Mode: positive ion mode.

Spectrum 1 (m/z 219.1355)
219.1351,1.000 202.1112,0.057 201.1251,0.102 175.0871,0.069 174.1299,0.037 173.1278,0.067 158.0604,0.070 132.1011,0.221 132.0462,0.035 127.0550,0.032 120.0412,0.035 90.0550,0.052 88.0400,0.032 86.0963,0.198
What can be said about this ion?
Likely formula C9H18N2O4 ([M+H]+, ion C9H19N2O4+). (p = 0.91). tR 81 s.
Fragment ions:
86.0963 C5H12N+
88.0400 C3H6NO2+
90.0550 C3H8NO2+
132.1011 C6H14NO2+ (C3H5NO2 lost)
173.1278 C8H17N2O2+ (CH2O2 lost)
201.1251 C9H17N2O3+ (H2O lost)
219.1351 C9H19N2O4+ (precursor)
Ranked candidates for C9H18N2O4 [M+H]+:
Serylleucine, CC(C)CC(NC(=O)C(N)CO)C(=O)O, p=0.23
CC(C)CC(NC(=O)C(O)CN)C(=O)O, p=0.04
other, p=0.73

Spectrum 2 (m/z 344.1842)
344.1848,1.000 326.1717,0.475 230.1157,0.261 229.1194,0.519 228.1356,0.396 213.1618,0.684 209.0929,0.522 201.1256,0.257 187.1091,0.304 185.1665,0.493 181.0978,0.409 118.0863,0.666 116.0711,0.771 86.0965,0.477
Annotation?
Likely formula C15H25N3O6 ([M+H]+, ion C15H26N3O6+). (p = 0.95). tR 110 s.
Fragment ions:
86.0965 C5H12N+
116.0711 C5H10NO2+
118.0863 C5H12NO2+
181.0978 C9H13N2O2+
185.1665 C10H21N2O+
187.1091 C8H15N2O3+
201.1256 C9H17N2O3+
209.0929 C10H13N2O3+
213.1618 C11H21N2O2+
228.1356 C10H18N3O3+
229.1194 C10H17N2O4+
326.1717 C15H24N3O5+ (H2O lost)
344.1848 C15H26N3O6+ (precursor)
Ranked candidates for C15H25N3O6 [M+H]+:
Glu-Val-Pro, CC(C)C(NC(=O)C(N)CCC(=O)O)C(=O)N1CCCC1C(=O)O, p=0.19
other, p=0.81

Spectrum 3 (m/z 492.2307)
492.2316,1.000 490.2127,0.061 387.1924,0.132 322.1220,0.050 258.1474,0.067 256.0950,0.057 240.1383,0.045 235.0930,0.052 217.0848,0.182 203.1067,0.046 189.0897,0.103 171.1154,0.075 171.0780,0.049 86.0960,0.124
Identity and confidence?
Likely formula C19H33N5O10 ([M+H]+, ion C19H34N5O10+). Likely class: Polypeptides. (p = 0.96). tR 93 s.
Fragment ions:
86.0960 C5H12N+
171.0780 C7H11N2O3+
203.1067 C13H15O2+
235.0930 C8H15N2O6+
240.1383 C16H18NO+
387.1924 C16H27N4O7+
492.2316 C19H34N5O10+ (precursor)

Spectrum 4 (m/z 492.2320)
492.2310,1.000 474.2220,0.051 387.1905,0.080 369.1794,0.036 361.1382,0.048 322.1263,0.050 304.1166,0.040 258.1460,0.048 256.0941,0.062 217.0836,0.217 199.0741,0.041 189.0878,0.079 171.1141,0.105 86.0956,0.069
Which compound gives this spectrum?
Likely formula C19H33N5O10 ([M+H]+, ion C19H34N5O10+). Likely class: Polypeptides. (p = 0.99). tR 99 s.
Fragment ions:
86.0956 C5H12N+
171.1141 C8H15N2O2+
189.0878 C7H13N2O4+
217.0836 C8H13N2O5+
256.0941 C10H14N3O5+
258.1460 C11H20N3O4+
387.1905 C16H27N4O7+
474.2220 C19H32N5O9+ (H2O lost)
492.2310 C19H34N5O10+ (precursor)

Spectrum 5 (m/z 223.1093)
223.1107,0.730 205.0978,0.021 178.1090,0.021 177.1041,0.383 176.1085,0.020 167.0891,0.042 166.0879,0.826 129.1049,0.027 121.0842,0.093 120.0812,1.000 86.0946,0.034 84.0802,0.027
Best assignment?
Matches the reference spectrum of Glycyl-L-phenylalanine. Formula C11H14N2O3, ion [M+H]+, structure NCC(=O)NC(Cc1ccccc1)C(=O)O. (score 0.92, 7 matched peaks). tR 108 s.
Fragment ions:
120.0812 C8H10N+ phenylalanine immonium
166.0879 C9H12NO2+ from *NC(Cc1ccccc1)C(=O)O
177.1041 C10H13N2O+ (CH2O2 lost)
205.0978 C11H13N2O2+ (H2O lost)
223.1107 C11H15N2O3+ (precursor)

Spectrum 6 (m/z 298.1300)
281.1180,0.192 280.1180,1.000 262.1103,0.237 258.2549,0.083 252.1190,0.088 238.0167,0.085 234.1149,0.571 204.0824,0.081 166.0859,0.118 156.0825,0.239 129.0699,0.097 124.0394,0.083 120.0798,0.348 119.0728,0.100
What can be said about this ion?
Tentative composition C14H20NO6+. (p = 0.66). tR 90 s.
Fragment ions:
120.0798 C8H10N+
124.0394 C6H6NO2+
129.0699 C10H9+
156.0825 C11H10N+
166.0859 C9H12NO2+
234.1149 C13H16NO3+ (CH2O2 + H2O lost)
262.1103 C14H16NO4+ (2 H2O lost)
280.1180 C14H18NO5+ (H2O lost)

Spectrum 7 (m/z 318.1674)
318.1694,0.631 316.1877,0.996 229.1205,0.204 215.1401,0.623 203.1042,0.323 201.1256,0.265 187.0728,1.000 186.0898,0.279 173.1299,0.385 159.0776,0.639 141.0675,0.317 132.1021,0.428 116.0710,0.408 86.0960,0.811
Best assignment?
Likely formula C13H23N3O6 ([M+H]+, ion C13H24N3O6+). (p = 0.98). tR 114 s.
Fragment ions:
86.0960 C5H12N+
116.0710 C5H10NO2+
132.1021 C6H14NO2+
141.0675 C6H9N2O2+
159.0776 C6H11N2O3+
173.1299 C8H17N2O2+
187.0728 C7H11N2O4+
201.1256 C9H17N2O3+
203.1042 C8H15N2O4+
215.1401 C10H19N2O3+
229.1205 C10H17N2O4+ (C3H7NO2 lost)
318.1694 C13H24N3O6+ (precursor)

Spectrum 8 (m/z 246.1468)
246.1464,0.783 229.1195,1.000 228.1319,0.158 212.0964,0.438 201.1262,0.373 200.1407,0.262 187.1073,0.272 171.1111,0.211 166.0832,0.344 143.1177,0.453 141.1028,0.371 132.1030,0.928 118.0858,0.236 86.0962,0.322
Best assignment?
Composition C10H20N3O4+; not identified further. (p = 0.99). tR 75 s.
Fragment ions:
86.0962 C5H12N+
118.0858 C5H12NO2+
132.1030 C6H14NO2+
141.1028 C7H13N2O+
143.1177 C7H15N2O+
166.0832 C4H12N3O4+ (C6H8 lost)
187.1073 C8H15N2O3+ (C2H5NO lost)
200.1407 C9H18N3O2+ (CH2O2 lost)
201.1262 C9H17N2O3+ (CH3NO lost)
229.1195 C10H17N2O4+ (NH3 lost)
246.1464 C10H20N3O4+ (precursor)

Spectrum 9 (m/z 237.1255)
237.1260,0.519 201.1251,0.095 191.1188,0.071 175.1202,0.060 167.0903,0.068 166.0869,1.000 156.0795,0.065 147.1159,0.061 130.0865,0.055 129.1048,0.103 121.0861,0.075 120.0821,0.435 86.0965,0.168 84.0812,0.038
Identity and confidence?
Likely formula C12H16N2O3 ([M+H]+, ion C12H17N2O3+). (p = 0.95). tR 115 s.
Fragment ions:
86.0965 C5H12N+
120.0821 C8H10N+
130.0865 C6H12NO2+
147.1159 C11H15+ (CH2N2O3 lost)
156.0795 C11H10N+ (CH7NO3 lost)
166.0869 C9H12NO2+ (C3H5NO lost)
191.1188 C11H15N2O+ (CH2O2 lost)
237.1260 C12H17N2O3+ (precursor)
Ranked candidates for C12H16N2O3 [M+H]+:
Ala-phe, CC(N)C(=O)NC(Cc1ccccc1)C(=O)O, p=0.26
beta-Ala-Phe, NCCC(=O)NC(Cc1ccccc1)C(=O)O, p=0.05
2-[[2-(methylamino)acetyl]amino]-3-phenylpropanoic acid, CNCC(=O)NC(Cc1ccccc1)C(=O)O (in silico), p=0.03
other, p=0.66

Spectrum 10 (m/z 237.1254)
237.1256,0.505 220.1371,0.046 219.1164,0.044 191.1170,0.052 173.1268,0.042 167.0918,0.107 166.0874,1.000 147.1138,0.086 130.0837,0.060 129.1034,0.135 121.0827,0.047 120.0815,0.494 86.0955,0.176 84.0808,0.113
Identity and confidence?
Likely formula C12H16N2O3 ([M+H]+, ion C12H17N2O3+). Likely class: Carboxylic acids and derivatives. (p = 0.96). tR 114 s.
Fragment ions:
84.0808 C5H10N+
86.0955 C5H12N+
120.0815 C8H10N+
129.1034 C6H13N2O+
166.0874 C9H12NO2+ (C3H5NO lost)
191.1170 C11H15N2O+ (CH2O2 lost)
237.1256 C12H17N2O3+ (precursor)
Ranked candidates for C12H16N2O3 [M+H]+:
Ala-phe, CC(N)C(=O)NC(Cc1ccccc1)C(=O)O, p=0.26
beta-Ala-Phe, NCCC(=O)NC(Cc1ccccc1)C(=O)O, p=0.05
2-[[2-(methylamino)acetyl]amino]-3-phenylpropanoic acid, CNCC(=O)NC(Cc1ccccc1)C(=O)O (in silico), p=0.03
other, p=0.66

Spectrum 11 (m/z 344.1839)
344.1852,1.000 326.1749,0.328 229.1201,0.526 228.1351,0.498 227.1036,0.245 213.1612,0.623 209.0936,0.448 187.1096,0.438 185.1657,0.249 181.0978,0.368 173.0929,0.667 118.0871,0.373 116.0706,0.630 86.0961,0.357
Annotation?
Likely formula C15H25N3O6 ([M+H]+, ion C15H26N3O6+). (p = 0.96). tR 109 s.
Fragment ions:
86.0961 C5H12N+
116.0706 C5H10NO2+
118.0871 C5H12NO2+
173.0929 C7H13N2O3+
181.0978 C9H13N2O2+
185.1657 C10H21N2O+
187.1096 C8H15N2O3+
209.0936 C10H13N2O3+
213.1612 C11H21N2O2+
227.1036 C10H15N2O4+
228.1351 C10H18N3O3+
229.1201 C10H17N2O4+
326.1749 C15H24N3O5+ (H2O lost)
344.1852 C15H26N3O6+ (precursor)

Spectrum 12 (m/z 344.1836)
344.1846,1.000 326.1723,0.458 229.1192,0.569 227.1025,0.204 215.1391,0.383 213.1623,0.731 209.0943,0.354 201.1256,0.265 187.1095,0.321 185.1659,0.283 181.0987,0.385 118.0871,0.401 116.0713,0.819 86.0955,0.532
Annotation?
Likely formula C15H25N3O6 ([M+H]+, ion C15H26N3O6+). (p = 0.93). tR 111 s.
Fragment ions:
86.0955 C5H12N+
116.0713 C5H10NO2+
118.0871 C5H12NO2+
181.0987 C9H13N2O2+
185.1659 C10H21N2O+
187.1095 C8H15N2O3+
201.1256 C9H17N2O3+
209.0943 C10H13N2O3+
213.1623 C11H21N2O2+
215.1391 C10H19N2O3+
227.1025 C10H15N2O4+
229.1192 C10H17N2O4+
326.1723 C15H24N3O5+ (H2O lost)
344.1846 C15H26N3O6+ (precursor)
Ranked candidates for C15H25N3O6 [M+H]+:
Glu-Val-Pro, CC(C)C(NC(=O)C(N)CCC(=O)O)C(=O)N1CCCC1C(=O)O, p=0.18
other, p=0.82

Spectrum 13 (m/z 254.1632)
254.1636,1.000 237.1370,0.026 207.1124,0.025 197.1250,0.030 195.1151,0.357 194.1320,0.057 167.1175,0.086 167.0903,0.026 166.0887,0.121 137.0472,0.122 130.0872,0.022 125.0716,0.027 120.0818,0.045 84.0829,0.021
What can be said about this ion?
Likely formula C11H19N5O2 ([M+H]+, ion C11H20N5O2+). Likely class: Carboxylic acids and derivatives. (p = 0.91). tR 95 s.
Fragment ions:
84.0829 C5H10N+
120.0818 C8H10N+
125.0716 C6H9N2O+
130.0872 C6H12NO2+
137.0472 C5H5N4O+
166.0887 C9H12NO2+ (C2H8N4 lost)
167.1175 C9H15N2O+ (C2H5N3O lost)
195.1151 C10H15N2O2+ (CH5N3 lost)
237.1370 C11H17N4O2+ (NH3 lost)
254.1636 C11H20N5O2+ (precursor)
Ranked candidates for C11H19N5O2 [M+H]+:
Verpacamide A, NC(N)=NCCCC1NC(=O)C2CCCN2C1=O, p=0.47
other, p=0.53

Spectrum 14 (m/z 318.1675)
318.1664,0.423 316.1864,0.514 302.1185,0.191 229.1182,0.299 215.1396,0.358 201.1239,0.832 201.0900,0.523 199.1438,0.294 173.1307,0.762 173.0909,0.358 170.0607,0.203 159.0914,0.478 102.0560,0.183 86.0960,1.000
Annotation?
Likely formula C13H23N3O6 ([M+H]+, ion C13H24N3O6+). (p = 0.92). tR 99 s.
Fragment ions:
86.0960 C5H12N+
102.0560 C4H8NO2+
159.0914 C10H11N2+
170.0607 C11H8NO+
173.0909 C7H13N2O3+
173.1307 C8H17N2O2+
199.1438 C10H19N2O2+
201.1239 C9H17N2O3+
215.1396 C10H19N2O3+
229.1182 C10H17N2O4+ (C3H7NO2 lost)
318.1664 C13H24N3O6+ (precursor)

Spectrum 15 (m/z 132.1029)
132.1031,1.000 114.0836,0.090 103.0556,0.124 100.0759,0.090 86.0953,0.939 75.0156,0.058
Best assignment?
Composition C6H14NO2+; not identified further. Possibly formed in the source. (p = 1.00). tR 87 s.
Fragment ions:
86.0953 C5H12N+ (CH2O2 lost)
100.0759 C5H10NO+ (CH4O lost)
132.1031 C6H14NO2+ (precursor)

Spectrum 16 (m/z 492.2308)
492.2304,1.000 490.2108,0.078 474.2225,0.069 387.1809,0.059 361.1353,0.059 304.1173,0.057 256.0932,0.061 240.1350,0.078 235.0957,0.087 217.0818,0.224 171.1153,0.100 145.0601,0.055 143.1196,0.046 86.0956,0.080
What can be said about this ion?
Likely formula C19H33N5O10 ([M+H]+, ion C19H34N5O10+). Likely class: Polypeptides. (p = 0.95). tR 90 s.
Fragment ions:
86.0956 C5H12N+
143.1196 C7H15N2O+
171.1153 C8H15N2O2+
217.0818 C8H13N2O5+
240.1350 C11H18N3O3+
256.0932 C10H14N3O5+
361.1353 C13H21N4O8+
387.1809 C17H27N2O8+
474.2225 C19H32N5O9+ (H2O lost)
492.2304 C19H34N5O10+ (precursor)

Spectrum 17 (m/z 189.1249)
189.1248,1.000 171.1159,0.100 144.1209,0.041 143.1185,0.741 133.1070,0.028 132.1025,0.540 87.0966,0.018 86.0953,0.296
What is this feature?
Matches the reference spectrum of Gly-Leu. Formula C8H16N2O3, ion [M+H]+, structure CC(C)CC(N=C(O)CN)C(=O)O. Isomers are not excluded. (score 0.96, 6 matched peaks). tR 85 s.
Fragment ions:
86.0953 C5H12N+
132.1025 C6H14NO2+ (C2H3NO lost)
143.1185 C7H15N2O+ (CH2O2 lost)
189.1248 C8H17N2O3+ (precursor)

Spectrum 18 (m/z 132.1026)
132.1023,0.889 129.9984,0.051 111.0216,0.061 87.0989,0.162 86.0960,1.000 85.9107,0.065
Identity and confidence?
Composition C6H14NO2+; not identified further. Possibly formed in the source. (p = 1.00). tR 88 s.
Fragment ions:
86.0960 C5H12N+ (CH2O2 lost)
132.1023 C6H14NO2+ (precursor)

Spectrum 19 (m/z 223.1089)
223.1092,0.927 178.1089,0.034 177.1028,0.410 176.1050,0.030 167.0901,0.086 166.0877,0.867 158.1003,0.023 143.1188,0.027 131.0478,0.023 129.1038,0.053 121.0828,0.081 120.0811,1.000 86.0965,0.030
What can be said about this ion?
Glycyl-L-phenylalanine, C11H14N2O3, [M+H]+, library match (level 2). SMILES NCC(=O)NC(Cc1ccccc1)C(=O)O Stereochemistry is not determined. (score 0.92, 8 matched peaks). tR 107 s.
Fragment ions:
120.0811 C8H10N+ phenylalanine immonium
131.0478 C9H7O+ (C2H8N2O2 lost)
166.0877 C9H12NO2+ from *NC(Cc1ccccc1)C(=O)O
177.1028 C10H13N2O+ (CH2O2 lost)
223.1092 C11H15N2O3+ (precursor)

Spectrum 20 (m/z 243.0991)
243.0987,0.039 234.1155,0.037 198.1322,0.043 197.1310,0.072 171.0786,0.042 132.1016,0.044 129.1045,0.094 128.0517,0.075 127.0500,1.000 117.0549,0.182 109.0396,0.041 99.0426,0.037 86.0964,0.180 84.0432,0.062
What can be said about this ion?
C10H14N2O5, [M+H]+: Thymidine or an isomer (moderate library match). Cc1cn(C2CC(O)C(CO)O2)c(=O)[nH]c1=O. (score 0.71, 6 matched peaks). tR 105 s.
Fragment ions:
84.0432 C4H6NO+
99.0426 C5H7O2+
109.0396 C5H5N2O+
117.0549 C5H9O3+
127.0500 C5H7N2O2+
243.0987 C10H15N2O5+ (precursor)

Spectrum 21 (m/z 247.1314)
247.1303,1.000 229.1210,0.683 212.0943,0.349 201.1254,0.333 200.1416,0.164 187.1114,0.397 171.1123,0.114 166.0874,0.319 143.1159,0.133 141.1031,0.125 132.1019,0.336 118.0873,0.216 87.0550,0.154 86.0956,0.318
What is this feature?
Composition C10H19N2O5+; not identified further. (p = 1.00). tR 77 s.
Fragment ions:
86.0956 C5H12N+
87.0550 C3H7N2O+
118.0873 C5H12NO2+
132.1019 C6H14NO2+
141.1031 C7H13N2O+
166.0874 C9H12NO2+ (CH7NO3 lost)
171.1123 C8H15N2O2+ (C2H4O3 lost)
201.1254 C9H17N2O3+ (CH2O2 lost)
212.0943 C10H14NO4+ (H2O + NH3 lost)
229.1210 C10H17N2O4+ (H2O lost)
247.1303 C10H19N2O5+ (precursor)

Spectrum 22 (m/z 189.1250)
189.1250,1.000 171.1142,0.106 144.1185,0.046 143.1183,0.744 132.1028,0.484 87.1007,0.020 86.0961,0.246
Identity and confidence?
Composition C8H17N2O3+; not identified further. (p = 1.00). tR 84 s.
Fragment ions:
86.0961 C5H12N+
132.1028 C6H14NO2+ (C2H3NO lost)
143.1183 C7H15N2O+ (CH2O2 lost)
171.1142 C8H15N2O2+ (H2O lost)
189.1250 C8H17N2O3+ (precursor)

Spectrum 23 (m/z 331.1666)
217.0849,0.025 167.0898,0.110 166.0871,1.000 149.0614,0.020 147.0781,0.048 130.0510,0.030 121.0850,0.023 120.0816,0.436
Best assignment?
Composition C18H23N2O4+; not identified further. (p = 1.00). tR 64 s.
Fragment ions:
120.0816 C8H10N+
147.0781 C5H11N2O3+
166.0871 C9H12NO2+

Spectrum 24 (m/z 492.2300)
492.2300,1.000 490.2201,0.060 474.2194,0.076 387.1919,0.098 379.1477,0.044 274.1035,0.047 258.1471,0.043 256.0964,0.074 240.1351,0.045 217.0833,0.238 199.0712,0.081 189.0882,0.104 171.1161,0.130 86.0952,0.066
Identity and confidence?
Likely formula C19H33N5O10 ([M+H]+, ion C19H34N5O10+). Likely class: Polypeptides. (p = 0.96). tR 91 s.
Fragment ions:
86.0952 C5H12N+
171.1161 C13H15+
189.0882 C7H13N2O4+
199.0712 C8H11N2O4+
217.0833 C8H13N2O5+
240.1351 C11H18N3O3+
387.1919 C16H27N4O7+
474.2194 C19H32N5O9+ (H2O lost)
492.2300 C19H34N5O10+ (precursor)

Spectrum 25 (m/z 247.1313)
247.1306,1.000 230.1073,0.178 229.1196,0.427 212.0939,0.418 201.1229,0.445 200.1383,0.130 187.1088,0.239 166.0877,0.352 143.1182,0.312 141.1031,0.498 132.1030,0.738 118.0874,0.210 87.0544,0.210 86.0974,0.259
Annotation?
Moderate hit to aspartylleucine, CC(C)CC(NC(=O)C(N)CC(=O)O)C(=O)O; C10H18N2O5 as [M+H]+. The formula is firmer than the structure. tR 78 s.
Fragment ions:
86.0974 C5H12N+
87.0544 C3H7N2O+
132.1030 C6H14NO2+
141.1031 C7H13N2O+
143.1182 C7H15N2O+
166.0877 C9H12NO2+ (CH7NO3 lost)
187.1088 C8H15N2O3+ (C2H4O2 lost)
201.1229 C9H17N2O3+ (CH2O2 lost)
212.0939 C10H14NO4+ (H2O + NH3 lost)
229.1196 C10H17N2O4+ (H2O lost)
247.1306 C10H19N2O5+ (precursor)

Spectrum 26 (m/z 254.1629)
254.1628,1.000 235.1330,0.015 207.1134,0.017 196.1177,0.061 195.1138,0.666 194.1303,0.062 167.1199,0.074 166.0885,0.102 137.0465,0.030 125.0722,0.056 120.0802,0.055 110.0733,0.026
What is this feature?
Likely formula C11H19N5O2 ([M+H]+, ion C11H20N5O2+). (p = 0.95). tR 98 s.
Fragment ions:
120.0802 C8H10N+
125.0722 C6H9N2O+
137.0465 C5H5N4O+
166.0885 C9H12NO2+ (C2H8N4 lost)
167.1199 C9H15N2O+ (C2H5N3O lost)
194.1303 C10H16N3O+ (CH4N2O lost)
195.1138 C10H15N2O2+ (CH5N3 lost)
254.1628 C11H20N5O2+ (precursor)
Ranked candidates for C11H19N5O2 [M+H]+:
Verpacamide A, NC(N)=NCCCC1NC(=O)C2CCCN2C1=O, p=0.39
other, p=0.61

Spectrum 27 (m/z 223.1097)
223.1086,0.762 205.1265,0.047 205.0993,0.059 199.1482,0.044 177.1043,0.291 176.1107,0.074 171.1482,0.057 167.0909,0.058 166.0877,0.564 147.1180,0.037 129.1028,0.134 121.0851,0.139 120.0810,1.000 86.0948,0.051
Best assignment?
Tentative: Glycyl-L-phenylalanine (C11H14N2O3, [M+H]+), NCC(=O)NC(Cc1ccccc1)C(=O)O, or a close isomer. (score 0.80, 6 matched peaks). tR 105 s.
Fragment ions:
120.0810 C8H10N+
166.0877 C9H12NO2+ (C2H3NO lost)
177.1043 C10H13N2O+ (CH2O2 lost)
205.0993 C11H13N2O2+ (H2O lost)
223.1086 C11H15N2O3+ (precursor)

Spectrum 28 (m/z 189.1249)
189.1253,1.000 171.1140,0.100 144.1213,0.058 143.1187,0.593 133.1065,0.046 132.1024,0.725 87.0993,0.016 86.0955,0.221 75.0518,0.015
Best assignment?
Composition C8H17N2O3+; not identified further. Likely class: Carboxylic acids and derivatives. Possibly formed in the source. (p = 1.00). tR 86 s.
Fragment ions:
86.0955 C5H12N+
132.1024 C6H14NO2+ (C2H3NO lost)
143.1187 C7H15N2O+ (CH2O2 lost)
171.1140 C8H15N2O2+ (H2O lost)
189.1253 C8H17N2O3+ (precursor)

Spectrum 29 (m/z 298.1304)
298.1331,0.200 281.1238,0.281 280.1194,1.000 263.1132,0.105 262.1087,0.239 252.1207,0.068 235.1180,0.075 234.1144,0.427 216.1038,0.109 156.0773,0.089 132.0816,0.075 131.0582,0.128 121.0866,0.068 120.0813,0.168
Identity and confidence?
Likely formula C14H19NO6 ([M+H]+, ion C14H20NO6+). Likely class: Carboxylic acids and derivatives. (p = 0.93). tR 104 s.
Fragment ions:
120.0813 C8H10N+
132.0816 C9H10N+
216.1038 C13H14NO2+ (CH6O4 lost)
234.1144 C13H16NO3+ (CH2O2 + H2O lost)
262.1087 C14H16NO4+ (2 H2O lost)
280.1194 C14H18NO5+ (H2O lost)
Ranked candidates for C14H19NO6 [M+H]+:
O=C(O)C(Cc1ccccc1)NCC1(O)OCC(O)C1O, p=0.24
O=C(O)C(Cc1ccccc1)NCC(=O)C(O)C(O)CO, p=0.19
other, p=0.57

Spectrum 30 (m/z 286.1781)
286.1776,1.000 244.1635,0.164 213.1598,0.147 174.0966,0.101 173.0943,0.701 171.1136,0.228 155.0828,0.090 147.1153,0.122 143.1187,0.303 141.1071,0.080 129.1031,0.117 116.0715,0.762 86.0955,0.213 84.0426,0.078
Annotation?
Likely formula C13H23N3O4 ([M+H]+, ion C13H24N3O4+). (p = 0.93). tR 113 s.
Fragment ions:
86.0955 C5H12N+
116.0715 C5H10NO2+
129.1031 C6H13N2O+
143.1187 C7H15N2O+
155.0828 C7H11N2O2+
171.1136 C8H15N2O2+
173.0943 C7H13N2O3+
213.1598 C11H21N2O2+ (C2H3NO2 lost)
286.1776 C13H24N3O4+ (precursor)
Ranked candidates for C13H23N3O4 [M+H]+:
CC(C)CC(N)C(=O)NCC(=O)N1CCCC1C(=O)O, p=0.20
Ile-Gly-Pro, CCC(C)C(N)C(=O)NCC(=O)N1CCCC1C(=O)O, p=0.05
other, p=0.75

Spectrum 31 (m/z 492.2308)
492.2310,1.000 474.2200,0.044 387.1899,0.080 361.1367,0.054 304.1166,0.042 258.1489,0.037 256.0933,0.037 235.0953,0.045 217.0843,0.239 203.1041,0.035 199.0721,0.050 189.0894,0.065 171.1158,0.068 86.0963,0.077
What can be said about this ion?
Likely formula C19H33N5O10 ([M+H]+, ion C19H34N5O10+). (p = 0.97). tR 97 s.
Fragment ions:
86.0963 C5H12N+
171.1158 C13H15+
189.0894 C7H13N2O4+
199.0721 C8H11N2O4+
203.1041 C8H15N2O4+
256.0933 C10H14N3O5+
258.1489 C16H20NO2+
387.1899 C16H27N4O7+
474.2200 C19H32N5O9+ (H2O lost)
492.2310 C19H34N5O10+ (precursor)

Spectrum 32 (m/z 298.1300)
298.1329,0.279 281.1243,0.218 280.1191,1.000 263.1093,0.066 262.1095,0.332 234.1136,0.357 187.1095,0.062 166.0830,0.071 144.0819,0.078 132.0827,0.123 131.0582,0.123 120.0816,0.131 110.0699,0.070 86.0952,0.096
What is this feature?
Likely formula C14H19NO6 ([M+H]+, ion C14H20NO6+). (p = 0.92). tR 105 s.
Fragment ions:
86.0952 C5H12N+
120.0816 C8H10N+
132.0827 C9H10N+
144.0819 C10H10N+
234.1136 C13H16NO3+ (CH2O2 + H2O lost)
262.1095 C14H16NO4+ (2 H2O lost)
280.1191 C14H18NO5+ (H2O lost)
298.1329 C14H20NO6+ (precursor)
Ranked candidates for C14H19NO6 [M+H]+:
O=C(O)C(Cc1ccccc1)NCC1(O)OCC(O)C1O, p=0.24
O=C(O)C(Cc1ccccc1)NCC(=O)C(O)C(O)CO, p=0.19
other, p=0.57

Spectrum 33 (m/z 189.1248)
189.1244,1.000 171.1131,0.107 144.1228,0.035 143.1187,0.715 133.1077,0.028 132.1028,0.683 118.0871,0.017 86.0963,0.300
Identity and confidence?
Composition C8H17N2O3+; not identified further. Possibly formed in the source. (p = 1.00). tR 88 s.
Fragment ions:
86.0963 C5H12N+
132.1028 C6H14NO2+ (C2H3NO lost)
143.1187 C7H15N2O+ (CH2O2 lost)
171.1131 C8H15N2O2+ (H2O lost)
189.1244 C8H17N2O3+ (precursor)

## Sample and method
Source: Mus musculus
Acquired on: maXis
Study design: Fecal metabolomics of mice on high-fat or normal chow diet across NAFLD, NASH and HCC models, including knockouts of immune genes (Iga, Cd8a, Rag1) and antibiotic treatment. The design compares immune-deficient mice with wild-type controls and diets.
This injection: strain: C57Bl/6; method: reverse phase C18, ESI positive, maXis Impact HD; treatment: high-fat diet; material: feces; extract: ethanol-water (9:1); time: 11 months; health: SI, NASH, obese; antibiotics: none
Title: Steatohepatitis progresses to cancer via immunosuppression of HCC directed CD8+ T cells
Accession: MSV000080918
